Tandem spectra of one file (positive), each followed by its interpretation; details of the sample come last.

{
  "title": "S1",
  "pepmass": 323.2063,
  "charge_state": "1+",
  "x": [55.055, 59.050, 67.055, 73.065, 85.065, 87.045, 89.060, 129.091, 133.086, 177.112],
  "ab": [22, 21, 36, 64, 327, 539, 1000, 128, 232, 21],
  "ion": ["", "", "", "C4H9O+", "C5H9O+", "C4H7O2+", "C4H9O2+", "C7H13O2+", "C6H13O3+", ""]
}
C15H31O7+; most likely C15H30O7 as [M+H]+. No structure assigned. Class: Organooxygen compounds. (p = 0.97). Retention time: 4.0 min.
Structure candidates for C15H30O7 [M+H]+, most likely first: C=CCOCCOCCOCCOCCOCCOCCO (0.40) | C=C(C)OCCOCCOCCOCCOCCOCCO (0.06) | something else (0.54)

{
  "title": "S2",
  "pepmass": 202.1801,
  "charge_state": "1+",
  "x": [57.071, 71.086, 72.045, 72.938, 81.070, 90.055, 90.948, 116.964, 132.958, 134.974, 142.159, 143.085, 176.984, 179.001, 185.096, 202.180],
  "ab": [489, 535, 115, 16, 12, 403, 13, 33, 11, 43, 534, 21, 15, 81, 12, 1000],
  "ion": ["C4H9+", "C5H11+", "C3H6NO+", "", "", "C3H8NO2+", "", "", "", "", "C9H20N+ (loss of C2H4O2)", "", "", "", "", "C11H24NO2+ precursor"]
}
C11H24NO2+; most likely C11H23NO2 as [M+H]+. No structure assigned. Class: Carboxylic acids and derivatives. (p = 0.99). Retention time: 4.0 min.

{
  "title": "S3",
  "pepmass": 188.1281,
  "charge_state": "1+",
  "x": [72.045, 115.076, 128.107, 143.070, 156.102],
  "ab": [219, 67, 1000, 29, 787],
  "ion": ["C3H6NO+", "C6H11O2+ (loss of C3H7NO)", "C7H14NO+ (loss of C2H4O2)", "", "C8H14NO2+ (loss of CH4O)"]
}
C9H18NO3+; most likely C9H17NO3 as [M+H]+. No structure assigned. (p = 0.96). Retention time: 3.6 min.
Structure candidates for C9H17NO3 [M+H]+, most likely first: methyl 6-(dimethylamino)-6-oxohexanoate, COC(=O)CCCCC(=O)N(C)C (0.07) | 7-(dimethylamino)-7-oxoheptanoic acid, CN(C)C(=O)CCCCCC(=O)O (0.06) | methyl 5-(dimethylamino)-2-methyl-5-oxopentanoate, COC(=O)C(C)CCC(=O)N(C)C (0.05) | something else (0.82)

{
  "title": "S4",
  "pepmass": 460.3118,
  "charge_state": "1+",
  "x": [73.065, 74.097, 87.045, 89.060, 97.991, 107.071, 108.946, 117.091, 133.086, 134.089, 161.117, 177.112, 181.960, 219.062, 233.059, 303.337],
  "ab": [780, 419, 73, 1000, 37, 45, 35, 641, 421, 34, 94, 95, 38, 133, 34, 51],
  "ion": ["C4H9O+", "", "C4H7O2+", "C4H9O2+", "", "C4H11O3+", "", "C6H13O2+", "C6H13O3+", "", "C8H17O3+", "C8H17O4+", "", "", "", ""]
}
Composition C20H46NO10+; not identified further. Class: Organooxygen compounds. (p = 1.00). Retention time: 4.2 min.

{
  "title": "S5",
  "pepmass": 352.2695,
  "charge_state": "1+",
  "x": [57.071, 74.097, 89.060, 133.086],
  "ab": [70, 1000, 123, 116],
  "ion": ["C4H9+", "C4H12N+", "C4H9O2+", "C6H13O3+"]
}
Tentative composition C17H38NO6+. (p = 0.76). Retention time: 4.2 min.

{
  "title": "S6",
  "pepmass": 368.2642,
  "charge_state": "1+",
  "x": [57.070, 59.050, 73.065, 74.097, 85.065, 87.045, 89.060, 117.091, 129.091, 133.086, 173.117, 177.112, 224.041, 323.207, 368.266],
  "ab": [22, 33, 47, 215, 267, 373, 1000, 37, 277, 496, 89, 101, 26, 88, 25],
  "ion": ["", "", "C4H9O+", "", "C5H9O+", "C4H7O2+", "C4H9O2+", "", "C7H13O2+", "C6H13O3+", "C9H17O3+", "C8H17O4+", "", "C15H31O7+ (loss of C2H7N)", "C17H38NO7+ precursor"]
}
Composition C17H38NO7+; not identified further. (p = 0.95). Retention time: 4.0 min.

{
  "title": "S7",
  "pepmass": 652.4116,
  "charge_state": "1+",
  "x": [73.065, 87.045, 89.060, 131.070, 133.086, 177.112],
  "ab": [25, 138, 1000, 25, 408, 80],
  "ion": ["C4H9O+", "C4H7O2+", "C4H9O2+", "C6H11O3+", "C6H13O3+", "C8H17O4+"]
}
Tentative: HO-PEG14-OH (C28H58O15, [M+NH4]+), OCCOCCOCCOCCOCCOCCOCCOCCOCCOCCOCCOCCOCCOCCO, or a close isomer. Retention time: 4.0 min.

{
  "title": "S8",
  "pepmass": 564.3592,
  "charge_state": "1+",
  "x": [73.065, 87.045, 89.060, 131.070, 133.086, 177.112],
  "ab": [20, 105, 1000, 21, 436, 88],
  "ion": ["C4H9O+", "C4H7O2+", "C4H9O2+", "C6H11O3+", "C6H13O3+", "C8H17O4+"]
}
Formula C24H50O13, ion [M+NH4]+. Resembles dodecaethylene glycol (OCCOCCOCCOCCOCCOCCOCCOCCOCCOCCOCCOCCO) but not peak for peak; possibly an isomer. Class: Organic oxygen compounds / Organooxygen compounds. Retention time: 3.7 min.

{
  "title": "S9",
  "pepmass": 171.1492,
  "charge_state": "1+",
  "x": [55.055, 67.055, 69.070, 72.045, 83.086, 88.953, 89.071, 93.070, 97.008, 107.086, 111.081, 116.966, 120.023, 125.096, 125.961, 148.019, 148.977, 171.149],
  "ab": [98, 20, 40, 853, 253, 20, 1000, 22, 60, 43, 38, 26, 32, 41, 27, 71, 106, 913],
  "ion": ["C4H7+", "", "", "C3H6NO+ (loss of C6H13N)", "C6H11+ (loss of C3H8N2O)", "", "C3H9N2O+ (loss of C6H10)", "", "", "C8H11+ (loss of CH8N2O)", "", "", "", "C8H13O+ (loss of CH6N2)", "", "", "", "C9H19N2O+ precursor"]
}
C9H19N2O+; most likely C9H18N2O as [M+H]+. No structure assigned. (p = 0.92). Retention time: 3.6 min.
Structure candidates for C9H18N2O [M+H]+, most likely first: 3-Cyclohexyl-1,1-dimethylurea, CN(C)C(=O)NC1CCCCC1 (0.50) | something else (0.50)

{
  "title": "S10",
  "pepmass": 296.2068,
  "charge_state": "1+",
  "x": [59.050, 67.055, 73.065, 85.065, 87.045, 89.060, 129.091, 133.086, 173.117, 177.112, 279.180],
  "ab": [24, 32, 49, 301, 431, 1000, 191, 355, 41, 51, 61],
  "ion": ["", "", "C4H9O+", "C5H9O+", "C4H7O2+", "C4H9O2+", "C7H13O2+", "C6H13O3+", "", "C8H17O4+", ""]
}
C13H30NO6+; most likely C13H26O6 as [M+NH4]+. No structure assigned. (p = 0.96). Retention time: 3.7 min.
Structure candidates for C13H26O6 [M+NH4]+, most likely first: C=CCOCCOCCOCCOCCOCCO (0.49) | something else (0.51)

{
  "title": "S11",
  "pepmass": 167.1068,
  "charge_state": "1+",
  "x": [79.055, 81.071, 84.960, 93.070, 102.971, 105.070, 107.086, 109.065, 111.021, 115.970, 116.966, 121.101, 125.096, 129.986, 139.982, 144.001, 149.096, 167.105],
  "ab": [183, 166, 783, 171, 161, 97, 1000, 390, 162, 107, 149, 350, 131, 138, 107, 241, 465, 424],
  "ion": ["C6H7+ (loss of C4H8O2)", "C6H9+ (loss of C4H6O2)", "", "C7H9+ (loss of C3H6O2)", "", "C8H9+ (loss of C2H6O2)", "C8H11+ (loss of C2H4O2)", "C7H9O+ (loss of C3H6O)", "", "", "", "C9H13+ (loss of CH2O2)", "C8H13O+ (loss of C2H2O)", "", "", "", "C10H13O+ (loss of H2O)", "C10H15O2+ precursor"]
}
Composition C10H15O2+; not identified further. (p = 1.00). Retention time: 3.8 min.

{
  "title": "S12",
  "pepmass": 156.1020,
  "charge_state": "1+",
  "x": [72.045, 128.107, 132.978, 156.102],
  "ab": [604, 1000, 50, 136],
  "ion": ["C3H6NO+ (loss of C5H8O)", "C7H14NO+ (loss of CO)", "", "C8H14NO2+ precursor"]
}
Composition C8H14NO2+; not identified further. (p = 1.00). Retention time: 3.6 min.

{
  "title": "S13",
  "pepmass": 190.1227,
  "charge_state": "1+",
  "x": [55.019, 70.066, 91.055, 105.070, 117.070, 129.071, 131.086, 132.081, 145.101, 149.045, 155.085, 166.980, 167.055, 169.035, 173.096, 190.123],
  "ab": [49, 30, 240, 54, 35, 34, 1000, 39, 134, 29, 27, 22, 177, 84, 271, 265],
  "ion": ["C3H3O+", "", "C7H7+ (loss of C5H9NO)", "C8H9+ (loss of C4H7NO)", "", "", "C10H11+ (loss of C2H5NO)", "", "C11H13+ (loss of CH3NO)", "", "", "", "", "", "C12H13O+ (loss of NH3)", "C12H16NO+ precursor"]
}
Composition C12H16NO+; not identified further. (p = 1.00). Retention time: 3.8 min.

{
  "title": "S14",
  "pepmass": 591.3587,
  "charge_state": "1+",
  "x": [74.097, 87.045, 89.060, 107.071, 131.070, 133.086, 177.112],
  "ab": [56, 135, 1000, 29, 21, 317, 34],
  "ion": ["", "C4H7O2+", "C4H9O2+", "", "C6H11O3+", "C6H13O3+", "C8H17O4+"]
}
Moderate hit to HO-PEG13-OH, C(COCCOCCOCCOCCOCCOCCOCCOCCOCCO)OCCOCCOCCO; C26H54O14 as [M+H]+. The formula is firmer than the structure. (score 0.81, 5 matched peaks). Retention time: 3.9 min.

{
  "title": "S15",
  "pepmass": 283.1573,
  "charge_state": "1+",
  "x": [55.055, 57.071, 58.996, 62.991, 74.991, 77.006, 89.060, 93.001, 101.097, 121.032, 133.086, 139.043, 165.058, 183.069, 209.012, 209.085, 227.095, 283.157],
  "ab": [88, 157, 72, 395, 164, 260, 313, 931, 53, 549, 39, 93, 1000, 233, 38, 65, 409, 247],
  "ion": ["C4H7+", "C4H9+", "C2H3S+", "CH3OS+", "C2H3OS+", "C2H5OS+", "C4H9O2+", "C2H5O2S+", "C6H13O+", "C4H9O2S+", "", "C4H11O3S+", "C6H13O3S+", "C6H15O4S+", "", "C8H17O4S+ (loss of C4H10O)", "C8H19O5S+ (loss of C4H8)", "C12H27O5S+ precursor"]
}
C12H27O5S+; most likely C12H26O5S as [M+H]+. No structure assigned. (p = 0.91). Retention time: 4.0 min.
Structure candidates for C12H26O5S [M+H]+, most likely first: CCCCOCCOCCOCCS(=O)(=O)CC (in silico) (0.13) | something else (0.87)

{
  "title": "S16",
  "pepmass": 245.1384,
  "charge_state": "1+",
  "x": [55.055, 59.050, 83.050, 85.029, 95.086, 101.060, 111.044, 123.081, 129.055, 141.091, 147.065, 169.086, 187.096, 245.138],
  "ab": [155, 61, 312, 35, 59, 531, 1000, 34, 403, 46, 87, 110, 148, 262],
  "ion": ["C4H7+", "C3H7O+", "C5H7O+", "", "C7H11+", "C5H9O2+", "C6H7O2+", "", "C6H9O3+", "C8H13O2+", "C6H11O4+ (loss of C6H10O)", "C9H13O3+ (loss of C3H8O2)", "C9H15O4+ (loss of C3H6O)", "C12H21O5+ precursor"]
}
Composition C12H21O5+; not identified further. (p = 0.99). Retention time: 3.7 min.

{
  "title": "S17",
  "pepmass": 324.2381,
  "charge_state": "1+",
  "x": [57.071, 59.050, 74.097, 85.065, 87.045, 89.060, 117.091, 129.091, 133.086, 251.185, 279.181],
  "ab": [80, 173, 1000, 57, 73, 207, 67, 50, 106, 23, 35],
  "ion": ["C4H9+", "C3H7O+", "C4H12N+", "C5H9O+", "C4H7O2+", "C4H9O2+", "C6H13O2+", "C7H13O2+", "C6H13O3+", "", ""]
}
Tentative composition C15H34NO6+. (p = 0.53). Retention time: 3.7 min.

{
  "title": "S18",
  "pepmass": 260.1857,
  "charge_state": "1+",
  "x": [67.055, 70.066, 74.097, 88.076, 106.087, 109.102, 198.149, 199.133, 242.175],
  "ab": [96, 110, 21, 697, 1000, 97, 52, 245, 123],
  "ion": ["C5H7+", "C4H8N+", "", "C4H10NO+", "C4H12NO2+", "", "", "C11H19O3+ (loss of C2H7NO)", "C13H24NO3+ (loss of H2O)"]
}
Level 3: related to the [M+H]+ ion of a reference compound, O=C(CCCCCCCCCO)N(CCO)CCO, with -CH4 (-16.0313 Da). That gives C13H25NO4 ([M+H]+). The formula is firmer than the structure. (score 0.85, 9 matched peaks). Retention time: 3.6 min.

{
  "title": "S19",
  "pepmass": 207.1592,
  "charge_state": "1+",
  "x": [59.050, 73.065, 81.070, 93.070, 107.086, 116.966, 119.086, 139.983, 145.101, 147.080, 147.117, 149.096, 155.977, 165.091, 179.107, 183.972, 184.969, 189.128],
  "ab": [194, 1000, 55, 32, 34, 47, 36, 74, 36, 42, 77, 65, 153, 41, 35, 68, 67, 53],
  "ion": ["C3H7O+", "C4H9O+", "C6H9+", "", "", "", "", "", "", "", "", "", "", "", "", "", "", ""]
}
C10H23O4+; most likely C10H22O4 as [M+H]+. No structure assigned. Class: Organooxygen compounds. (p = 0.92). Retention time: 3.8 min.
Structure candidates for C10H22O4 [M+H]+, most likely first: COCC(C)OCC(C)OCC(C)O (0.25) | 3-[3-(3-methoxypropoxy)propoxy]propan-1-ol, COCCCOCCCOCCCO (0.06) | 2-[2-(2-methoxypropoxy)propoxy]propan-1-ol, COC(C)COC(C)COC(C)CO (0.06) | something else (0.63)

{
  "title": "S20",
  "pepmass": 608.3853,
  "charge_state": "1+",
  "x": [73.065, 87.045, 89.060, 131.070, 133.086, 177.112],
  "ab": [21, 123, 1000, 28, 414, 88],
  "ion": ["C4H9O+", "C4H7O2+", "C4H9O2+", "", "C6H13O3+", "C8H17O4+"]
}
C26H54O14, [M+NH4]+: HO-PEG13-OH or an isomer (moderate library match). OCCOCCOCCOCCOCCOCCOCCOCCOCCOCCOCCOCCOCCO. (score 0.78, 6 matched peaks). Retention time: 3.9 min.

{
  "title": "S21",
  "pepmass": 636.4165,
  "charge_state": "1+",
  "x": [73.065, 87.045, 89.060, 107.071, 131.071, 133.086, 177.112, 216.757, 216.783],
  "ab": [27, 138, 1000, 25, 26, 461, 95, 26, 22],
  "ion": ["", "C4H7O2+", "C4H9O2+", "", "", "C6H13O3+", "C8H17O4+", "", ""]
}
C28H62NO14+; most likely C28H58O14 as [M+NH4]+. No structure assigned. Class: Organooxygen compounds. (p = 0.94). Retention time: 3.9 min.
Structure candidates for C28H58O14 [M+NH4]+, most likely first: CCOCCOCCOCCOCCOCCOCCOCCOCCOCCOCCOCCOCCOCCO (0.19) | OCCOCCOCCOCCOCCOCCOCCCCOCCOCCOCCOCCOCCOCCO (in silico) (0.13) | something else (0.68)

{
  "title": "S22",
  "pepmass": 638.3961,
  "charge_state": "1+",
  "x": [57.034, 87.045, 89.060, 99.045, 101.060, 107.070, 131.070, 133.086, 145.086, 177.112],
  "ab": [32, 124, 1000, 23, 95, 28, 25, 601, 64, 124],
  "ion": ["", "C4H7O2+", "C4H9O2+", "", "C5H9O2+", "", "", "C6H13O3+", "C7H13O3+", "C8H17O4+"]
}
C27H60NO15+; most likely C27H56O15 as [M+NH4]+. No structure assigned. Class: Glycerolipids. (p = 0.96). Retention time: 3.7 min.
Structure candidates for C27H56O15 [M+NH4]+, most likely first: OCCOCCOCCOCCOCCOCCOCCOCCOCCOCCOCCOCOCCOCCO (0.11) | OCCOCCOCCOCCOCCOCCOCC(O)COCCOCCOCCOCCOCCOCCO (in silico) (0.10) | something else (0.79)

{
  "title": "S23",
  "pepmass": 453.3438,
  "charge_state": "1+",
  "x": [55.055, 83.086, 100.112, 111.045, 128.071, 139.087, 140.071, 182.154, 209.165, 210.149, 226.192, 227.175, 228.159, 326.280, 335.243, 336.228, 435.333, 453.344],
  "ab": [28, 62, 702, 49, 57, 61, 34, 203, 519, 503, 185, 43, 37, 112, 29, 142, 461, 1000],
  "ion": ["", "C6H11+", "C6H14N+", "C6H7O2+", "C6H10NO2+", "C7H11N2O+", "C7H10NO2+", "C11H20NO+", "C12H21N2O+", "C12H20NO2+", "C12H24N3O+", "", "", "C18H36N3O2+", "", "", "", "C24H45N4O4+ precursor"]
}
Composition C24H45N4O4+; not identified further. Class: Lactams. (p = 1.00). Retention time: 4.1 min.

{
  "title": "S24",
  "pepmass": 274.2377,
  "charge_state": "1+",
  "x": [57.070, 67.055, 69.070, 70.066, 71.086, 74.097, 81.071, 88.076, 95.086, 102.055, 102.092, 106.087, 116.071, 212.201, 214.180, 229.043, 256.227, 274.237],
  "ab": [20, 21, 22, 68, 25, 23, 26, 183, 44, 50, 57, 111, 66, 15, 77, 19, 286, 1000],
  "ion": ["C4H9+", "C5H7+", "C5H9+", "C4H8N+", "C5H11+", "C4H12N+", "C6H9+", "C4H10NO+", "C7H11+", "C4H8NO2+", "C5H12NO+", "C4H12NO2+", "C5H10NO2+", "", "C12H24NO2+ (loss of C3H8O)", "", "C15H30NO2+ (loss of H2O)", "C15H32NO3+ precursor"]
}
Composition C15H32NO3+; not identified further. (p = 1.00). Retention time: 4.1 min.

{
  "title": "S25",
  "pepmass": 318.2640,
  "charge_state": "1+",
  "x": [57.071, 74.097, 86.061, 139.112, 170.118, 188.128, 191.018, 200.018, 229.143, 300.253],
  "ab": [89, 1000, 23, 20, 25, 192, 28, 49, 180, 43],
  "ion": ["C4H9+", "C4H12N+", "", "", "", "C9H18NO3+", "", "", "", ""]
}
Composition C17H36NO4+; not identified further. (p = 0.95). Retention time: 3.9 min.

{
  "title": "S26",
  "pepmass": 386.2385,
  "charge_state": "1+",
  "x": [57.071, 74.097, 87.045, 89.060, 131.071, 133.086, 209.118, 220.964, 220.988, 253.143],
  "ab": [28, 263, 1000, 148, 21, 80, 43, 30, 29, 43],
  "ion": ["", "", "C4H7O2+", "C4H9O2+", "", "C6H13O3+", "C12H17O3+", "", "", ""]
}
Composition C16H36NO9+; not identified further. (p = 1.00). Retention time: 3.6 min.

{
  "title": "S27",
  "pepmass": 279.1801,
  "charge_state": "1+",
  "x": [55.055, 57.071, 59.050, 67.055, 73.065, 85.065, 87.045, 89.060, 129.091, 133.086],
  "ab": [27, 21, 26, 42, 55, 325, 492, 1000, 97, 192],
  "ion": ["C4H7+", "C4H9+", "C3H7O+", "", "C4H9O+", "C5H9O+", "C4H7O2+", "C4H9O2+", "C7H13O2+", "C6H13O3+"]
}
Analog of Tetraethyleneglycol monobutyl ether (CCCCOCCOCCOCCOCCO); mass difference +27.9949, +CO. Formula C13H26O6, [M+H]+. The scaffold is a hypothesis. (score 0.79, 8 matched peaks). Retention time: 3.7 min.

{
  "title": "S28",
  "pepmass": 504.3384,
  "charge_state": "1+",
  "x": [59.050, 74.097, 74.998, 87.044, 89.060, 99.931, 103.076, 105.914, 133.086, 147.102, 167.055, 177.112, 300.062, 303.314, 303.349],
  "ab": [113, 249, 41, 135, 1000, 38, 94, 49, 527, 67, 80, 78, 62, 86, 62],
  "ion": ["C3H7O+", "", "", "C4H7O2+", "C4H9O2+", "", "C5H11O2+", "", "C6H13O3+", "C7H15O3+", "C5H11O6+", "C8H17O4+", "", "", ""]
}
Composition C22H50NO11+; not identified further. Class: Organooxygen compounds. (p = 0.99). Retention time: 4.1 min.

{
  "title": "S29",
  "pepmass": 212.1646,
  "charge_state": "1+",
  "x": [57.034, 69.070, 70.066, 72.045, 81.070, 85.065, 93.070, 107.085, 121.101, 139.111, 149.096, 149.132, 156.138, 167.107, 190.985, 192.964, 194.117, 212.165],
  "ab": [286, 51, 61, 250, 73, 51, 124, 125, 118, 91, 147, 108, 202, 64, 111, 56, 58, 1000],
  "ion": ["C3H5O+", "C5H9+", "C4H8N+", "C3H6NO+", "C6H9+", "C5H9O+", "C7H9+", "C8H11+", "C9H13+ (loss of C3H9NO2)", "C9H15O+ (loss of C3H7NO)", "C10H13O+ (loss of C2H9NO)", "C11H17+ (loss of CH5NO2)", "C9H18NO+ (loss of C3H4O)", "C10H15O2+ (loss of C2H7N)", "", "", "", "C12H22NO2+ precursor"]
}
Composition C12H22NO2+; not identified further. (p = 0.99). Retention time: 3.6 min.

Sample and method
Instrument: Q Exactive HF
Preparation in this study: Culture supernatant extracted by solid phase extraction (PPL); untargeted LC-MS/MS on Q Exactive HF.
Study design: Exo-metabolomics of culture supernatant from iron oxidizing bacteria, compared with medium blanks. Supernatants were solid phase extracted and analysed by untargeted LC-MS/MS.
Extract: solid phase extraction (PPL)
Run type: medium control
Dataset: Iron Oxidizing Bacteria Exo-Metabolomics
Tags: Non-targeted Metabolomics, Iron Oxidizing Bacteria, Exo-Metabolome
Accession: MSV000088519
